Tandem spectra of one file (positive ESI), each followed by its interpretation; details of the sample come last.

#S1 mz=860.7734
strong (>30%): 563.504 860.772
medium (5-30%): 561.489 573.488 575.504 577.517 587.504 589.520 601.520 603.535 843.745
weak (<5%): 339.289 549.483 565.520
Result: Lipid: TG 51:3 (C54H98O6, [M+NH4]+). Eluted at 10.3 min.
Annotated peaks: 339.289: C21H39O3+; 549.483: C35H65O4+; 561.489: C36H65O4+; 563.504: C36H67O4+; 565.520: C36H69O4+; 573.488: C37H65O4+; 575.504: C37H67O4+; 577.517: C37H69O4+; 587.504: C38H67O4+; 589.520: C38H69O4+; 601.520: C39H69O4+; 603.535: C39H71O4+; 843.745: C54H99O6+; 860.772: precursor

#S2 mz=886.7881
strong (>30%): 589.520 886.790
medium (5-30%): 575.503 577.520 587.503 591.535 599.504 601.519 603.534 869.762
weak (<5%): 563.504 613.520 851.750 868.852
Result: Lipid: TG 53:4 (C56H100O6, [M+NH4]+). Eluted at 10.4 min.
Annotated peaks: 563.504: C36H67O4+; 575.503: C37H67O4+; 577.520: C37H69O4+; 587.503: C38H67O4+; 589.520: C38H69O4+; 591.535: C38H71O4+; 599.504: C39H67O4+; 601.519: C39H69O4+; 603.534: C39H71O4+; 613.520: C40H69O4+; 851.750: C56H99O5+; 869.762: C56H101O6+; 886.790: precursor

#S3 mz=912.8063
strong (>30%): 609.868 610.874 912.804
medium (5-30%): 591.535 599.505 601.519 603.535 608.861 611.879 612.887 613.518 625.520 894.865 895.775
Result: triacylglycerol; TG 55:5; C58H102O6; [M+NH4]+. Eluted at 10.4 min.
Annotated peaks: 591.535: C38H71O4+; 599.505: C39H67O4+; 601.519: C39H69O4+; 603.535: C39H71O4+; 613.518: C40H69O4+; 625.520: C41H69O4+; 895.775: C58H103O6+; 912.804: precursor

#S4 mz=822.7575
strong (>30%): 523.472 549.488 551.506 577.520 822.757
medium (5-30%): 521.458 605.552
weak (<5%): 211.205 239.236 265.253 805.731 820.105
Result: [M+NH4]+ of TG 48:1, C51H96O6 (rule-based lipid annotation). Eluted at 10.3 min.
Annotated peaks: 521.458: C33H61O4+; 523.472: C33H63O4+; 549.488: C35H65O4+; 551.506: C35H67O4+; 577.520: C37H69O4+; 605.552: C39H73O4+; 822.757: precursor

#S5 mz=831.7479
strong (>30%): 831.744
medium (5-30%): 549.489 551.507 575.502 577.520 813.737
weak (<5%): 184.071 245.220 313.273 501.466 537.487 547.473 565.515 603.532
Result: Likely formula C53H98O6 ([M+H]+, ion C53H99O6+). Likely class: Glycerolipids. Estimated probability 0.97. Eluted at 10.4 min.
Annotated peaks: 313.273: C19H37O3+; 501.466: C34H61O2+; 537.487: C34H65O4+; 547.473: C35H63O4+; 549.489: C35H65O4+; 565.515: C36H69O4+; 575.502: C37H67O4+; 577.520: C37H69O4+; 603.532: C39H71O4+; 831.744: precursor

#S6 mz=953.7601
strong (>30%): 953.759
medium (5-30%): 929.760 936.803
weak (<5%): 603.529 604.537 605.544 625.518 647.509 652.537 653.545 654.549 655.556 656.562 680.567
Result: Best ion formula, uncertain: C61H102NaO6+. Eluted at 10.4 min.
Annotated peaks: 605.544: C37H74NaO4+; 953.759: precursor

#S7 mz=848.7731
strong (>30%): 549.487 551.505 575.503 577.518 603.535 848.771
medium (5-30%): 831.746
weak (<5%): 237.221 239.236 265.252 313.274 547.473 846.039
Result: Lipid: TG 50:2 (C53H98O6, [M+NH4]+). Eluted at 10.3 min.
Annotated peaks: 265.252: C18H33O+; 549.487: C35H65O4+; 551.505: C35H67O4+; 575.503: C37H67O4+; 577.518: C37H69O4+; 603.535: C39H71O4+; 831.746: C53H99O6+; 848.771: precursor

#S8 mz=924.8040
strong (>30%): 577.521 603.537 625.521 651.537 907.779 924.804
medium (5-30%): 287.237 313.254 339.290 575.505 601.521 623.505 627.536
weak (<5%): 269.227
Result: Ion formula C59H106NO6+; adduct and structure open. Likely class: Glycerolipids. Estimated probability 1.00. Eluted at 10.4 min.
Annotated peaks: 269.227: C20H29+; 287.237: C20H31O+; 313.254: C22H33O+; 339.290: C21H39O3+; 601.521: C39H69O4+; 623.505: C41H67O4+; 625.521: C41H69O4+; 627.536: C41H71O4+; 651.537: C43H71O4+; 907.779: C59H103O6+; 924.804: precursor

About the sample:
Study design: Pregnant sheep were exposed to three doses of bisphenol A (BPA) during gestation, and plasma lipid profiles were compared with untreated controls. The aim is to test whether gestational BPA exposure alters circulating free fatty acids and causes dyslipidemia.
Run details: run type: pooled QC
Study: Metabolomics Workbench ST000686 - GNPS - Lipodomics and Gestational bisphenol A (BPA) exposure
Tags: Metabolomics Workbench, ST000686, MS analysis
Accession: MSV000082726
